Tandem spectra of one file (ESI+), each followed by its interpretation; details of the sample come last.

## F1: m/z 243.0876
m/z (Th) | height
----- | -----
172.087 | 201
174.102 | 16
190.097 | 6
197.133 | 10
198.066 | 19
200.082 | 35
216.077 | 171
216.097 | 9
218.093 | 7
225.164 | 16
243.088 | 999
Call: C12H10N4O2, seen as [M+H]+. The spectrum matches lumichrome, Cc1cc2nc3nc(O)nc(O)c3nc2cc1C (MSI level 2). (Organoheterocyclic compounds / Pteridines and derivatives). Retention time: 3.2 min.
Annotated peaks: 172.087: C10H10N3+ (C2HNO2 lost); 198.066: C11H8N3O+ (CH3NO lost); 200.082: C11H10N3O+ (HNCO lost); 216.077: C11H10N3O2+ (HCN lost); 243.088: C12H11N4O2+ precursor

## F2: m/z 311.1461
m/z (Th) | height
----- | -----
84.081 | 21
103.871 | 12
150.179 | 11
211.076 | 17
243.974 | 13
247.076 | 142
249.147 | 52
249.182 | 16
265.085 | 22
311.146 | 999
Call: No confident match or formula. Retention time: 3.2 min.

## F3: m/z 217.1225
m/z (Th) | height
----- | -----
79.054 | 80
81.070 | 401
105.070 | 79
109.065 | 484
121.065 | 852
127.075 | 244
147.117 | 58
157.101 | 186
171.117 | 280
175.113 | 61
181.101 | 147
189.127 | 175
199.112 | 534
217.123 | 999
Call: Ion formula C14H17O2+; adduct and structure open. Confidence 0.99. Retention time: 3.2 min.
Annotated peaks: 79.054: C6H7+; 81.070: C6H9+; 105.070: C8H9+; 109.065: C7H9O+; 121.065: C8H9O+ (C6H8O lost); 127.075: C7H11O2+ (C7H6 lost); 147.117: C11H15+ (C3H2O2 lost); 157.101: C12H13+ (C2H4O2 lost); 171.117: C13H15+ (CH2O2 lost); 175.113: C12H15O+ (C2H2O lost); 181.101: C14H13+ (2 H2O lost); 189.127: C13H17O+ (CO lost); 199.112: C14H15O+ (H2O lost); 217.123: C14H17O2+ precursor

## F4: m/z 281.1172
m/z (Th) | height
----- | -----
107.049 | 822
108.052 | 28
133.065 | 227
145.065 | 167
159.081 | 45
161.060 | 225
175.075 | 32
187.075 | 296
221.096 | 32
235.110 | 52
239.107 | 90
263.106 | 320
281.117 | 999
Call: Ion formula C18H17O3+; adduct and structure open. Confidence 1.00. Retention time: 3.2 min.
Annotated peaks: 107.049: C7H7O+; 133.065: C9H9O+; 145.065: C10H9O+; 159.081: C11H11O+; 161.060: C10H9O2+; 187.075: C12H11O2+ (C6H6O lost); 239.107: C16H15O2+ (C2H2O lost); 263.106: C18H15O2+ (H2O lost); 281.117: C18H17O3+ precursor

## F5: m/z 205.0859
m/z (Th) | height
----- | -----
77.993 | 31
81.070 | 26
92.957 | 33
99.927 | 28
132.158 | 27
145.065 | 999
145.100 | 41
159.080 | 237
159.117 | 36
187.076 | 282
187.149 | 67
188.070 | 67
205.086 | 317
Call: Ion formula C12H13O3+; adduct and structure open. Confidence 1.00. Retention time: 3.3 min.
Annotated peaks: 145.065: C10H9O+ (C2H4O2 lost); 159.080: C11H11O+ (CH2O2 lost); 187.076: C12H11O2+ (H2O lost); 205.086: C12H13O3+ precursor
Candidates for C12H12O3 [M+H]+, with the chance of each: 3-(3-oxo-1,2-dihydroinden-5-yl)propanoic acid, O=C(O)CCc1ccc2c(c1)C(=O)CC2, p=0.04; 2-(6-methyl-3-oxo-1,2-dihydroinden-1-yl)acetic acid, Cc1ccc2c(c1)C(CC(=O)O)CC2=O, p=0.04; 2-(5-methyl-3-oxo-1,2-dihydroinden-1-yl)acetic acid, Cc1ccc2c(c1)C(=O)CC2CC(=O)O, p=0.03; something else, p=0.89

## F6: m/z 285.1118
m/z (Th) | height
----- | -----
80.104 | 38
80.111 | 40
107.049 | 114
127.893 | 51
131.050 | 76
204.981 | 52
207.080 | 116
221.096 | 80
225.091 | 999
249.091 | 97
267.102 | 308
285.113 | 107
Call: Ion C17H17O4+, likely [M+H]+ of C17H16O4; structure open. Confidence 0.93. Retention time: 3.3 min.
Annotated peaks: 107.049: C7H7O+; 131.050: C9H7O+; 207.080: C15H11O+ (C2H6O3 lost); 221.096: C16H13O+ (CH2O2 + H2O lost); 225.091: C15H13O2+ (C2H4O2 lost); 249.091: C17H13O2+ (2 H2O lost); 267.102: C17H15O3+ (H2O lost); 285.113: C17H17O4+ precursor

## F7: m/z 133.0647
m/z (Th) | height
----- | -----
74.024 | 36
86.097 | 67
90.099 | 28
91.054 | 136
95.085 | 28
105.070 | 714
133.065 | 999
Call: Ion formula C9H9O+; adduct and structure open. Confidence 1.00. Retention time: 3.3 min.
Annotated peaks: 91.054: C7H7+ (C2H2O lost); 105.070: C8H9+ (CO lost); 133.065: C9H9O+ precursor

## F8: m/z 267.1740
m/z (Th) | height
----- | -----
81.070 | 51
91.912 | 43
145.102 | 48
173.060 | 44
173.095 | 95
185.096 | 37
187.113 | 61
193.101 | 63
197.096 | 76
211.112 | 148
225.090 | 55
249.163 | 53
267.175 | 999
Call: Ion formula C19H23O+; adduct and structure open. Likely class: Prenol lipids. Confidence 0.99. Retention time: 3.3 min.
Annotated peaks: 81.070: C6H9+; 145.102: C11H13+; 173.095: C12H13O+ (C7H10 lost); 185.096: C13H13O+ (C6H10 lost); 187.113: C13H15O+ (C6H8 lost); 193.101: C15H13+ (C4H10O lost); 197.096: C14H13O+ (C5H10 lost); 211.112: C15H15O+ (C4H8 lost); 249.163: C19H21+ (H2O lost); 267.175: C19H23O+ precursor
Candidates for C19H24O2 [M+H-H2O]+, with the chance of each: Methyltrienolone, CC1(O)CCC2C3CCC4=CC(=O)CCC4=C3C=CC21C, p=0.35; C=C1CCCC2(C)c3ccc(C(C)(C)O)cc3C(=O)CC12 (in silico), p=0.04; C=CC1(C)C=CC2=C(C1)C(=O)C=C1C(C)(C)CCCC12O (in silico), p=0.03; something else, p=0.58

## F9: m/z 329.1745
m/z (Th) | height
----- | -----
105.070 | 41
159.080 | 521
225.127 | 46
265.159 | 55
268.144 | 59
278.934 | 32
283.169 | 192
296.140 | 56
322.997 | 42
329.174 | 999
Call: Ion formula C20H25O4+; adduct and structure open. Confidence 1.00. Retention time: 3.3 min.
Annotated peaks: 105.070: C8H9+; 159.080: C11H11O+; 225.127: C16H17O+; 265.159: C19H21O+ (CH2O2 + H2O lost); 283.169: C19H23O2+ (CH2O2 lost); 296.140: C19H20O3+•; 329.174: C20H25O4+ precursor

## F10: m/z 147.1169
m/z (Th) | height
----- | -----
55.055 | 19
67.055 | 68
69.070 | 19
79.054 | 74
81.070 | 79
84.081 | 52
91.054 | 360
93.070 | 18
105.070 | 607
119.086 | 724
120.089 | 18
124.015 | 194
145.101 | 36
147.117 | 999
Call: Ion formula C11H15+; adduct and structure open. Confidence 1.00. Retention time: 3.4 min.
Annotated peaks: 67.055: C5H7+ (C6H8 lost); 79.054: C6H7+ (C5H8 lost); 81.070: C6H9+ (C5H6 lost); 91.054: C7H7+ (C4H8 lost); 105.070: C8H9+ (C3H6 lost); 119.086: C9H11+ (C2H4 lost); 147.117: C11H15+ precursor

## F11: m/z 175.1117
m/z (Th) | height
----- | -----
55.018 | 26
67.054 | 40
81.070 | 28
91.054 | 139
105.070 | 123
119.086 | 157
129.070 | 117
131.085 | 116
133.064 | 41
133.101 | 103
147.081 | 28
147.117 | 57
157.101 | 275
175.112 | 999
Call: Ion formula C12H15O+; adduct and structure open. Confidence 1.00. Retention time: 3.4 min.
Annotated peaks: 55.018: C3H3O+; 67.054: C5H7+; 81.070: C6H9+ (C6H6O lost); 91.054: C7H7+ (C5H8O lost); 105.070: C8H9+ (C4H6O lost); 119.086: C9H11+ (C3H4O lost); 129.070: C10H9+ (C2H6O lost); 131.085: C10H11+ (C2H4O lost); 133.064: C9H9O+ (C3H6 lost); 133.101: C10H13+ (C2H2O lost); 147.081: C10H11O+ (C2H4 lost); 147.117: C11H15+ (CO lost); 157.101: C12H13+ (H2O lost); 175.112: C12H15O+ precursor

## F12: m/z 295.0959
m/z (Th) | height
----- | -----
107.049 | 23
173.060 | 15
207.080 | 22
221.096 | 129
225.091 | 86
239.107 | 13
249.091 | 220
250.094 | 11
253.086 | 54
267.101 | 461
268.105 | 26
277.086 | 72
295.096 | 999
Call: Ion formula C18H15O4+; adduct and structure open. Confidence 1.00. Retention time: 3.4 min.
Annotated peaks: 107.049: C7H7O+; 207.080: C15H11O+ (C3H4O3 lost); 221.096: C16H13O+ (C2H2O3 lost); 225.091: C15H13O2+ (C3H2O2 lost); 249.091: C17H13O2+ (CH2O2 lost); 253.086: C16H13O3+ (C2H2O lost); 267.101: C17H15O3+ (CO lost); 277.086: C18H13O3+ (H2O lost); 295.096: C18H15O4+ precursor

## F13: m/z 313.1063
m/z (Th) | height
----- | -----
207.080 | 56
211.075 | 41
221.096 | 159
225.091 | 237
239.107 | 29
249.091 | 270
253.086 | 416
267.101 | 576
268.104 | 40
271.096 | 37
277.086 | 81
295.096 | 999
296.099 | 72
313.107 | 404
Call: Ion C18H17O5+, likely [M+H]+ of C18H16O5; structure open. Confidence 0.90. Retention time: 3.4 min.
Annotated peaks: 207.080: C15H11O+; 211.075: C14H11O2+; 221.096: C16H13O+ (C2H4O4 lost); 225.091: C15H13O2+ (C3H4O3 lost); 249.091: C17H13O2+ (CH2O2 + H2O lost); 253.086: C16H13O3+ (C2H4O2 lost); 267.101: C17H15O3+ (CH2O2 lost); 277.086: C18H13O3+ (2 H2O lost); 295.096: C18H15O4+ (H2O lost); 313.107: C18H17O5+ precursor

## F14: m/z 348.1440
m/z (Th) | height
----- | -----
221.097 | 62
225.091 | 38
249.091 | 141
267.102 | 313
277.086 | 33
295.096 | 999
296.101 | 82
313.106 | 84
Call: Ion formula C18H22NO6+; adduct and structure open. Confidence 0.99. Retention time: 3.4 min.
Annotated peaks: 221.097: C16H13O+; 249.091: C17H13O2+ (CH9NO4 lost); 267.102: C17H15O3+ (CH7NO3 lost); 295.096: C18H15O4+ (2 H2O + NH3 lost); 313.106: C18H17O5+ (H2O + NH3 lost)

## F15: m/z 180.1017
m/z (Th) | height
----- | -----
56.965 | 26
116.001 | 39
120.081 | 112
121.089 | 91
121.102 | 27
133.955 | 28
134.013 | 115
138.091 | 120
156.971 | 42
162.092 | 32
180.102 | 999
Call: Ion formula C10H14NO2+; adduct and structure open. Confidence 0.99. Retention time: 3.4 min.
Annotated peaks: 120.081: C8H10N+ (C2H4O2 lost); 121.089: C8H11N+•; 121.102: C9H13+ (CHNO2 lost); 138.091: C8H12NO+ (C2H2O lost); 162.092: C10H12NO+ (H2O lost); 180.102: C10H14NO2+ precursor

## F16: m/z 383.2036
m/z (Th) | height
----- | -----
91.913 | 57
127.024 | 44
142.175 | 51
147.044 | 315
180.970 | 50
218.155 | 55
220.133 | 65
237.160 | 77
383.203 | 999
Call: Not annotated. Retention time: 3.5 min.

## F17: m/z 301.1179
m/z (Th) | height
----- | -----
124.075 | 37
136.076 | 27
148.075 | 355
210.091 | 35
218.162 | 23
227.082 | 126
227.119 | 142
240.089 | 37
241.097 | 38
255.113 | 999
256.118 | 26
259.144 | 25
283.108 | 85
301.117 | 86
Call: Ion C16H17N2O4+, likely [M+H]+ of C16H16N2O4; structure open. Confidence 0.88. Retention time: 3.5 min.
Annotated peaks: 148.075: C9H10NO+; 227.082: C13H11N2O2+ (C3H6O2 lost); 227.119: C14H15N2O+ (C2H2O3 lost); 255.113: C15H15N2O2+ (CH2O2 lost); 283.108: C16H15N2O3+ (H2O lost); 301.117: C16H17N2O4+ precursor

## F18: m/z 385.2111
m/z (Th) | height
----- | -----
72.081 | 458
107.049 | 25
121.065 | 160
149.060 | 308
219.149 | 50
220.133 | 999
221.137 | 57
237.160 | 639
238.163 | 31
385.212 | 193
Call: Ion formula C22H29N2O4+; adduct and structure open. Confidence 1.00. Retention time: 3.5 min.
Annotated peaks: 72.081: C4H10N+; 121.065: C8H9O+; 149.060: C9H9O2+; 219.149: C13H19N2O+; 220.133: C13H18NO2+; 237.160: C13H21N2O2+; 385.212: C22H29N2O4+ precursor

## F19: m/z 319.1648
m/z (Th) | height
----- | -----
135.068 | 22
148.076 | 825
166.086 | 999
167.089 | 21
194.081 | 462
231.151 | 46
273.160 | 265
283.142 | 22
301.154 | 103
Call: Ion C17H23N2O4+, likely [M+H]+ of C17H22N2O4; structure open. Confidence 0.95. Retention time: 3.5 min.
Annotated peaks: 148.076: C9H10NO+; 166.086: C9H12NO2+; 194.081: C10H12NO3+; 273.160: C16H21N2O2+ (CH2O2 lost); 301.154: C17H21N2O3+ (H2O lost)

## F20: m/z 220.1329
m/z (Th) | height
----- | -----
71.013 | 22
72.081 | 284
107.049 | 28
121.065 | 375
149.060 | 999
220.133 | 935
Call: Ion formula C13H18NO2+; adduct and structure open. Confidence 1.00. Retention time: 3.5 min.
Annotated peaks: 72.081: C4H10N+; 121.065: C8H9O+ (C5H9NO lost); 149.060: C9H9O2+ (C4H9N lost); 220.133: C13H18NO2+ precursor

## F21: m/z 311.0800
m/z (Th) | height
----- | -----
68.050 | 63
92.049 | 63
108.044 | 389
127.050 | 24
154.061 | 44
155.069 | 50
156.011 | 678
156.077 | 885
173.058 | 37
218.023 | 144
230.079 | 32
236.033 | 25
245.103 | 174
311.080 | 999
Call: Level 2: Sulfadimethoxine | C12H14N4O4S | [M+H]+ | COc1cc(NS(=O)(=O)c2ccc(N)cc2)nc(OC)n1. Belongs to Benzenoids / Benzene and substituted derivatives. Retention time: 3.6 min.
Annotated peaks: 92.049: C6H6N+ (*c1ccc(N)cc1); 108.044: C6H6NO+; 127.050: C5H7N2O2+; 154.061: C6H8N3O2+ (*Nc1cc(OC)nc(OC)n1); 156.011: C6H6NO2S+ (*S(=O)(=O)c1ccc(N)cc1); 156.077: C6H10N3O2+ (*Nc1cc(OC)nc(OC)n1); 218.023: C6H8N3O4S+ (*S(=O)(=O)Nc1cc(OC)nc(OC)n1); 245.103: C12H13N4O2+ (H2O2S lost); 311.080: C12H15N4O4S+ precursor

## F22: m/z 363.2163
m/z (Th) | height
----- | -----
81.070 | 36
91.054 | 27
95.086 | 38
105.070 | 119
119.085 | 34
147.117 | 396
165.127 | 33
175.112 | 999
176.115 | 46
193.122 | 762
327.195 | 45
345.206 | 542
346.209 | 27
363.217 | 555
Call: Ion formula C21H31O5+; adduct and structure open. Confidence 1.00. Retention time: 3.6 min.
Annotated peaks: 105.070: C8H9+; 147.117: C11H15+; 175.112: C12H15O+; 193.122: C12H17O2+; 327.195: C21H27O3+ (2 H2O lost); 345.206: C21H29O4+ (H2O lost); 363.217: C21H31O5+ precursor
Candidates for C21H30O5 [M+H]+, with the chance of each: Poststerone, CC(=O)C1CCC2(O)C3=CC(=O)C4CC(O)C(O)CC4(C)C3CCC12C, p=0.12; Chaetopenoid D, CCC(C=CC=CC(=O)OC1C=CC2=CC(O)C(O)CC2(C)C1C)CO, p=0.11; something else, p=0.77

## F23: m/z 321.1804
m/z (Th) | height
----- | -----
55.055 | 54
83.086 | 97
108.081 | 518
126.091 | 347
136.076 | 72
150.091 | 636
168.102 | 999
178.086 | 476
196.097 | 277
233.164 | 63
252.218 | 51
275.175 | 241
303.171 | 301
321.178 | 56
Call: Ion C17H25N2O4+, likely [M+H]+ of C17H24N2O4; structure open. Confidence 0.91. Retention time: 3.7 min.
Annotated peaks: 55.055: C4H7+; 83.086: C6H11+; 108.081: C7H10N+; 126.091: C7H12NO+; 136.076: C8H10NO+; 150.091: C9H12NO+; 168.102: C9H14NO2+; 178.086: C10H12NO2+; 196.097: C10H14NO3+; 275.175: C16H23N2O2+ (CH2O2 lost); 303.171: C17H23N2O3+ (H2O lost); 321.178: C17H25N2O4+ precursor

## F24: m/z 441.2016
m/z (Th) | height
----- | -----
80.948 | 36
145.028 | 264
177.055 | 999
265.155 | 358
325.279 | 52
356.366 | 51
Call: Diferuloyl putrescine, COc1cc(C=CC(=O)NCCCCNC(=O)C=Cc2ccc(O)c(OC)c2)ccc1O; C24H28N2O6, [M+H]+. No standard was run. Likely class: Cinnamic acids and derivatives. Confidence 0.93. Retention time: 3.7 min.
Annotated peaks: 145.028: C9H5O2+; 177.055: C10H9O3+ feruloyl acylium; 265.155: C14H21N2O3+ (*NCCCCNC(=O)C=Cc1ccc(O)c(OC)c1)
Candidates for C24H28N2O6 [M+H]+, with the chance of each: Diferuloyl putrescine, COc1cc(C=CC(=O)NCCCCNC(=O)C=Cc2ccc(O)c(OC)c2)ccc1O, p=0.93; something else, p=0.07

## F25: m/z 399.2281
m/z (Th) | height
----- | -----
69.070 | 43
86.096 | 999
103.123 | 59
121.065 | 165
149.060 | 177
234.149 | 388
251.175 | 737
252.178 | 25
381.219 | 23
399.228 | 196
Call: Ion C23H31N2O4+, likely [M+H]+ of C23H30N2O4; structure open. Likely class: Phenols. Confidence 0.99. Retention time: 3.7 min.
Annotated peaks: 69.070: C5H9+; 86.096: C5H12N+; 103.123: C5H15N2+; 121.065: C8H9O+; 149.060: C9H9O2+; 234.149: C14H20NO2+; 251.175: C14H23N2O2+; 399.228: C23H31N2O4+ precursor

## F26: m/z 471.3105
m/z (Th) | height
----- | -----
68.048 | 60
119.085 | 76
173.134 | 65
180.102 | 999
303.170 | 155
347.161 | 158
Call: No confident match or formula. Retention time: 3.7 min.

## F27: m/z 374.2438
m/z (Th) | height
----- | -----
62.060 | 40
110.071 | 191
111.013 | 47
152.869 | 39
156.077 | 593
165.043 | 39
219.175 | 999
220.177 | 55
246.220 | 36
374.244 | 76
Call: Ion C21H32N3O3+, likely [M+H]+ of C21H31N3O3; structure open. Likely class: Carboxylic acids and derivatives. Confidence 0.98. Retention time: 3.7 min.
Annotated peaks: 62.060: C2H8NO+; 110.071: C5H8N3+; 156.077: C6H10N3O2+; 219.175: C15H23O+; 374.244: C21H32N3O3+ precursor
Candidates for C21H31N3O3 [M+H]+, with the chance of each: CC(C)(C)c1cc(CNC(Cc2cnc[nH]2)C(=O)O)cc(C(C)(C)C)c1O (in silico), p=0.20; something else, p=0.80

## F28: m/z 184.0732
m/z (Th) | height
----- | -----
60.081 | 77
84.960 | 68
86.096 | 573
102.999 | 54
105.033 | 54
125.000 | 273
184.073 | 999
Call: Ion formula C5H15NO4P+; adduct and structure open. Possibly formed in the source. Confidence 1.00. Retention time: 3.8 min.
Annotated peaks: 60.081: C3H10N+; 86.096: C5H12N+ (H3PO4 lost); 125.000: C2H6O4P+ (C3H9N lost); 184.073: C5H15NO4P+ precursor

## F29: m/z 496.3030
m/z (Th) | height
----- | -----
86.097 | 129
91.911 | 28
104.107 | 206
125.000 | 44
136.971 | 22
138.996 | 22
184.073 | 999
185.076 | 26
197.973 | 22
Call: [M+H]+ of PC 15:0, C23H46NO8P. Confidence 0.93. Retention time: 3.8 min.
Annotated peaks: 86.097: C5H12N+; 104.107: C5H14NO+; 125.000: C2H6O4P+; 184.073: C5H15NO4P+

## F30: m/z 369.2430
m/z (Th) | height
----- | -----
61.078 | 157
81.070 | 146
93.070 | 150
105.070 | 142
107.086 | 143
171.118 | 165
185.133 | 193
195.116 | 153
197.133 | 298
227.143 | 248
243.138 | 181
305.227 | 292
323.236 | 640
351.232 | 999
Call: Ion formula C24H33O3+; adduct and structure open. Likely class: Steroids and steroid derivatives. Confidence 0.99. Retention time: 3.8 min.
Annotated peaks: 81.070: C6H9+; 93.070: C7H9+; 105.070: C8H9+; 107.086: C8H11+; 171.118: C13H15+; 185.133: C14H17+; 195.116: C15H15+; 197.133: C15H17+; 227.143: C16H19O+; 243.138: C16H19O2+; 305.227: C23H29+ (CH2O2 + H2O lost); 323.236: C23H31O+ (CH2O2 lost); 351.232: C24H31O2+ (H2O lost)

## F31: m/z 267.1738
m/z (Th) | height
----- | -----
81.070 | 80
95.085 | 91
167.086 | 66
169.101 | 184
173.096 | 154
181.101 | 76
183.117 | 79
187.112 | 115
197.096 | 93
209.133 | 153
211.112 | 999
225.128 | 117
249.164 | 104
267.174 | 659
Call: Ion formula C19H23O+; adduct and structure open. Confidence 0.99. Retention time: 3.8 min.
Annotated peaks: 81.070: C6H9+; 95.085: C7H11+; 167.086: C13H11+; 169.101: C13H13+ (C6H10O lost); 173.096: C12H13O+ (C7H10 lost); 181.101: C14H13+ (C5H10O lost); 183.117: C14H15+ (C5H8O lost); 187.112: C13H15O+ (C6H8 lost); 197.096: C14H13O+ (C5H10 lost); 209.133: C16H17+ (C3H6O lost); 211.112: C15H15O+ (C4H8 lost); 225.128: C16H17O+ (C3H6 lost); 249.164: C19H21+ (H2O lost); 267.174: C19H23O+ precursor

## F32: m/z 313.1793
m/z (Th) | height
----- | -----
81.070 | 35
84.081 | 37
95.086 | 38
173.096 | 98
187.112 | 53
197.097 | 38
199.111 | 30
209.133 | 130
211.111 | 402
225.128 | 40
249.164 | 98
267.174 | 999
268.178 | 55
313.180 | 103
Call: Ion formula C20H25O3+; adduct and structure open. Confidence 1.00. Retention time: 3.8 min.
Annotated peaks: 173.096: C12H13O+; 187.112: C13H15O+; 209.133: C16H17+; 211.111: C15H15O+; 249.164: C19H21+ (CH2O2 + H2O lost); 267.174: C19H23O+ (CH2O2 lost); 313.180: C20H25O3+ precursor

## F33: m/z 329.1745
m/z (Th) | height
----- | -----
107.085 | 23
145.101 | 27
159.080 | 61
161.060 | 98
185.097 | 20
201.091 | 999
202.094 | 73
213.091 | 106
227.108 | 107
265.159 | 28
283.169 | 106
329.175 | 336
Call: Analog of 1,4a-dimethyl-9-oxo-7-propan-2-yl-3,4,10,10a-tetrahydro-2H-phenanthrene-1-carboxylic acid (CC(C)c1ccc2c(c1)C(=O)CC1C(C)(C(=O)O)CCCC21C); mass difference +13.9793, +O -H2. So [M+H]+ of C20H24O4. Most simply CH2 oxidized to a carbonyl, position undetermined. The link is tentative. Retention time: 4.0 min.
Annotated peaks: 107.085: C8H11+; 161.060: C10H9O2+; 201.091: C13H13O2+; 213.091: C14H13O2+; 227.108: C15H15O2+; 265.159: C19H21O+ (CH2O2 + H2O lost); 283.169: C19H23O2+ (CH2O2 lost); 329.175: C20H25O4+ precursor

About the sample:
Sample origin: Mus musculus
Mass spectrometer: Q Exactive
Run details: social defeat: SD; method: C18 reverse phase, positive mode, Q Exactive; treatment: heat-killed Mycobacterium vaccae immunization (vs vehicle); time: day -1; setting: chronic disruption of rhythms; strain: C57BL/6N; latitude and longitude as deposited: 40.10 N, 107.25 W; material: feces
Title: ONR Primary - Stool
Tags: GNPS, stool, sleep, metabolomics
